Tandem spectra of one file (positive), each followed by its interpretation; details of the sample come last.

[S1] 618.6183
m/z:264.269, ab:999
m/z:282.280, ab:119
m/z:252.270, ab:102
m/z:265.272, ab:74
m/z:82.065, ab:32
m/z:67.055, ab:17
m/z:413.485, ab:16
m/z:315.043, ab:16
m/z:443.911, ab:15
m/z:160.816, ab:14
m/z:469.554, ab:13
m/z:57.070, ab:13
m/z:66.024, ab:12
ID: Level 3: Cer 18:1;O2/23:0 | C41H81NO3 | [M+H-H2O]+. RT 556 s.
Assigned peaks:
- 252.270 C17H34N+
- 264.269 C18H34N+
- 282.280 C18H36NO+

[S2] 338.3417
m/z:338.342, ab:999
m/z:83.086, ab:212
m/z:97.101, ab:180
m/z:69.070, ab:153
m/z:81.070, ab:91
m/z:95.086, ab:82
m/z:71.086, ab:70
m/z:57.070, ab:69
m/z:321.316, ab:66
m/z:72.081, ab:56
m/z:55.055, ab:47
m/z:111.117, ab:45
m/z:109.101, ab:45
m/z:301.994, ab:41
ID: The ion is C22H44NO+. RT 558 s.
Assigned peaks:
- 55.055 C4H7+
- 57.070 C4H9+
- 69.070 C5H9+
- 71.086 C5H11+
- 72.081 C4H10N+
- 81.070 C6H9+
- 83.086 C6H11+
- 95.086 C7H11+
- 97.101 C7H13+
- 109.101 C8H13+
- 111.117 C8H15+
- 321.316 C22H41O+ (loss of NH3)
- 338.342 C22H44NO+ precursor

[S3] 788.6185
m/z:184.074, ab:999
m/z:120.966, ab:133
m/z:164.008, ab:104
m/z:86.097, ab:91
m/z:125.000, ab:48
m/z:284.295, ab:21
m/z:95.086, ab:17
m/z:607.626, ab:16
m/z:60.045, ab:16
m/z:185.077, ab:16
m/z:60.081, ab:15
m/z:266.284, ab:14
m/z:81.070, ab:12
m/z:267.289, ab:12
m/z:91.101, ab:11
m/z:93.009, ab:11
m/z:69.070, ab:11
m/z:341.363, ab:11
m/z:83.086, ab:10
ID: Fragments are those of a phosphatidylcholine. Mass fits PC 36:1, C44H86NO8P, as [M+H]+. Only the total of carbons and double bonds is known. RT 560 s.
Assigned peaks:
- 86.097 C5H12N+
- 125.000 C2H6O4P+
- 184.074 C5H15NO4P+

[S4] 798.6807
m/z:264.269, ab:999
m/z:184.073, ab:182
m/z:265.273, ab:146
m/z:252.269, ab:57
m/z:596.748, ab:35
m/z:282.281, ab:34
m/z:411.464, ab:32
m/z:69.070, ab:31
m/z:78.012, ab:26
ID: Level 3: HexCer 18:1;O2/23:0 | C47H91NO8 | [M+H]+. RT 578 s.
Assigned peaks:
- 252.269 C17H34N+
- 264.269 C18H34N+

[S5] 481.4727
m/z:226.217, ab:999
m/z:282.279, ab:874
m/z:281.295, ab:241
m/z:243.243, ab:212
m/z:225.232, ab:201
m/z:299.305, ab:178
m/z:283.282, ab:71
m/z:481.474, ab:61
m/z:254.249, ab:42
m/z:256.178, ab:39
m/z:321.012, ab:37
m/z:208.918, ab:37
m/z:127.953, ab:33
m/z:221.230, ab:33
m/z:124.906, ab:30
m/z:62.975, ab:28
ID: Likely formula C30H60N2O2 ([M+H]+, ion C30H61N2O2+). RT 580 s.
Candidates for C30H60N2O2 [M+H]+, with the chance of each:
- CCCCCCCCCCCCCCCC(=O)NCCNC(=O)CCCCCCCCCCC (in silico): 0.18
- not listed: 0.82
Assigned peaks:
- 225.232 C14H29N2+
- 226.217 C14H28NO+
- 243.243 C14H31N2O+
- 254.249 C16H32NO+
- 281.295 C18H37N2+
- 282.279 C18H36NO+
- 299.305 C18H39N2O+
- 481.474 C30H61N2O2+ precursor

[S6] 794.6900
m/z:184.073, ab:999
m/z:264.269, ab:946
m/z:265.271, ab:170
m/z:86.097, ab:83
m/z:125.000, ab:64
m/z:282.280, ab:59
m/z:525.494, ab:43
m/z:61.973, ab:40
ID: Not annotated. RT 585 s.

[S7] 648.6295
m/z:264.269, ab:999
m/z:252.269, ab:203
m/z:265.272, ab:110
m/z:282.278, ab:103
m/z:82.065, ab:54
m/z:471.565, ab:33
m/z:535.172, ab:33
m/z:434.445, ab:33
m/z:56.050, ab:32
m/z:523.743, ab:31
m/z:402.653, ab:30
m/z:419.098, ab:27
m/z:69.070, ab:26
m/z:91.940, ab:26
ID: Head-group and chain ions give ceramide: Cer 18:1;O2/24:1, C42H81NO3, [M+H]+. RT 602 s.
Assigned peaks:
- 82.065 C5H8N+
- 252.269 C17H34N+
- 264.269 C18H34N+
- 282.278 C18H36NO+

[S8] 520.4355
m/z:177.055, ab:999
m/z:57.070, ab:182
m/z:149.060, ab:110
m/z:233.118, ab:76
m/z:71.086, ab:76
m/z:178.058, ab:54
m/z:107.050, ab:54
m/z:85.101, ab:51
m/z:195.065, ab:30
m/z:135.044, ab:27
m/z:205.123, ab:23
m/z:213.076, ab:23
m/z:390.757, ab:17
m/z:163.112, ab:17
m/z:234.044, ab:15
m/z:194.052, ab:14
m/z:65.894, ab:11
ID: Likely formula C32H54O4 ([M+NH4]+, ion C32H58NO4+). RT 602 s.
Assigned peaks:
- 57.070 C4H9+
- 71.086 C5H11+
- 85.101 C6H13+
- 107.050 C7H7O+
- 149.060 C9H9O2+
- 177.055 C10H9O3+
- 233.118 C14H17O3+

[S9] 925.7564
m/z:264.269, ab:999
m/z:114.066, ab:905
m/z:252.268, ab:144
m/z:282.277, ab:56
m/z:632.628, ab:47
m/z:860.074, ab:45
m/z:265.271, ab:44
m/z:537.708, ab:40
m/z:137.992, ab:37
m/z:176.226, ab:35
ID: No annotation. RT 603 s.

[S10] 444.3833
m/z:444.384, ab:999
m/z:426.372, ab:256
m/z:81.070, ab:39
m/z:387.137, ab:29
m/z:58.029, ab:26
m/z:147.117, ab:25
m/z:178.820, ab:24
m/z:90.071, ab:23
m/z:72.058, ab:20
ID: The ion is C29H50NO2+. RT 604 s.
Assigned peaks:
- 58.029 C2H4NO+
- 81.070 C6H9+
- 147.117 C11H15+
- 426.372 C29H48NO+ (loss of H2O)
- 444.384 C29H50NO2+ precursor

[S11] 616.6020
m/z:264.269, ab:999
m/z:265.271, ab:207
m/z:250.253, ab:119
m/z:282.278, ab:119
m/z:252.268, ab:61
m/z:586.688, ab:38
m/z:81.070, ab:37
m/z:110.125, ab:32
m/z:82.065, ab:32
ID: Lipid: Cer 18:1;O2/23:1 (C41H79NO3, [M+H-H2O]+). RT 611 s.
Assigned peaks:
- 250.253 C17H32N+
- 252.268 C17H34N+
- 264.269 C18H34N+

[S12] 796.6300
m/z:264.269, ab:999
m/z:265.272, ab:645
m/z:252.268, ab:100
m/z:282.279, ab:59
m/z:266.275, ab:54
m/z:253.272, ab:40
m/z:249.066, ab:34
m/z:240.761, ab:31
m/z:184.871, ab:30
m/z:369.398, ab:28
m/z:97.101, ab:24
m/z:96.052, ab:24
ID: No confident match or formula. RT 619 s.

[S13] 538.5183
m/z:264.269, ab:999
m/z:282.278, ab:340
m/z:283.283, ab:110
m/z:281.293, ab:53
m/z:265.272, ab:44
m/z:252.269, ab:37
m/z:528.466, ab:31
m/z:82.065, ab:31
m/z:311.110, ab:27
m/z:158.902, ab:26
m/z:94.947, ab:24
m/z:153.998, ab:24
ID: Head-group and chain ions give ceramide: Cer 18:1;O2/16:0, C34H67NO3, [M+H]+. RT 621 s.
Assigned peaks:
- 264.269 C18H34N+
- 282.278 C18H36NO+

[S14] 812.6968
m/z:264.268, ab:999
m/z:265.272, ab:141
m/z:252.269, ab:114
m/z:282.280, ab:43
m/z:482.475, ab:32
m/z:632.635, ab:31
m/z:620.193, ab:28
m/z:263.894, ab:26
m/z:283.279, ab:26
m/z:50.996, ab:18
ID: Lipid: HexCer 18:1;O2/24:0 (C48H93NO8, [M+H]+). RT 626 s.
Assigned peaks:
- 252.269 C17H34N+
- 264.268 C18H34N+
- 282.280 C18H36NO+

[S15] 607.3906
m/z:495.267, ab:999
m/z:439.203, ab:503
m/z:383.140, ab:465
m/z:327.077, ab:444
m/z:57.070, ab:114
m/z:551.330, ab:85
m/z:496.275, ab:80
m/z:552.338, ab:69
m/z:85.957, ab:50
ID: Likely formula C38H55O4P ([M+H]+, ion C38H56O4P+). Class: Organic phosphoric acids and derivatives. RT 632 s.
Candidates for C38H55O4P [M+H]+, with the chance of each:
- CC(C)(C)c1ccc(OP(=O)(Oc2ccc(C(C)(C)C)cc2C(C)(C)C)Oc2ccc(C(C)(C)C)cc2C(C)(C)C)cc1 (in silico): 0.15
- (2-tert-butylphenyl) bis(2,4-ditert-butylphenyl) phosphate, CC(C)(C)c1ccc(OP(=O)(Oc2ccccc2C(C)(C)C)Oc2ccc(C(C)(C)C)cc2C(C)(C)C)c(C(C)(C)C)c1: 0.14
- not listed: 0.71
Assigned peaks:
- 57.070 C4H9+
- 327.077 C18H16O4P+
- 383.140 C22H24O4P+
- 439.203 C26H32O4P+
- 495.267 C30H40O4P+
- 551.330 C34H48O4P+ (loss of C4H8)

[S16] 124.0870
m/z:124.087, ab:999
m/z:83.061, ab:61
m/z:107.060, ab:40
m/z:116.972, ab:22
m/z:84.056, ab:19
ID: The ion is C6H10N3+. Class: Diazines. RT 655 s.
Assigned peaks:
- 83.061 C4H7N2+ (loss of C2H3N)
- 84.056 C3H6N3+ (loss of C3H4)
- 107.060 C6H7N2+ (loss of NH3)
- 124.087 C6H10N3+ precursor

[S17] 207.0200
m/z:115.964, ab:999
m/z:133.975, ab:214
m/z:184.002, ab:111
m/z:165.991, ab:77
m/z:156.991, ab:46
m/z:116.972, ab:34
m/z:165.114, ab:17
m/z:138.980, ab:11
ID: No confident match or formula. RT 658 s.

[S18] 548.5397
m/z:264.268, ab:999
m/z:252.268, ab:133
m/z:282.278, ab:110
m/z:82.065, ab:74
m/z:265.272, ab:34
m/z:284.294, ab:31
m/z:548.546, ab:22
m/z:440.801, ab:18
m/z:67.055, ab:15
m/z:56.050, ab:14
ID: Head-group and chain ions give ceramide: Cer 18:1;O2/18:0, C36H71NO3, [M+H-H2O]+. RT 663 s.
Assigned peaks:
- 82.065 C5H8N+
- 252.268 C17H34N+
- 264.268 C18H34N+
- 282.278 C18H36NO+
- 548.546 C36H70NO2+ precursor

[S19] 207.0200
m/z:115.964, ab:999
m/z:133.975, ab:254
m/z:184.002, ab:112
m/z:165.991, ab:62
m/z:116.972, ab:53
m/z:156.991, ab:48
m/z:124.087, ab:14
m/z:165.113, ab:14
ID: No annotation. RT 689 s.

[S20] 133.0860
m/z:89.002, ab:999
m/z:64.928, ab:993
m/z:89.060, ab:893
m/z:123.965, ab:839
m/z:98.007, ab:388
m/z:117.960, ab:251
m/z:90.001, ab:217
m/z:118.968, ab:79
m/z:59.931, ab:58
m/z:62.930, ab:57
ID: Not annotated. RT 702 s.

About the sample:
Organism: Mus musculus
Instrument: Q Exactive
Preparation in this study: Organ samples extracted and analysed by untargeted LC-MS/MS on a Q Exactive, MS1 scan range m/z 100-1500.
Sex: female
Material: lung
Project: ABX 3D Mouse Plates 22-28
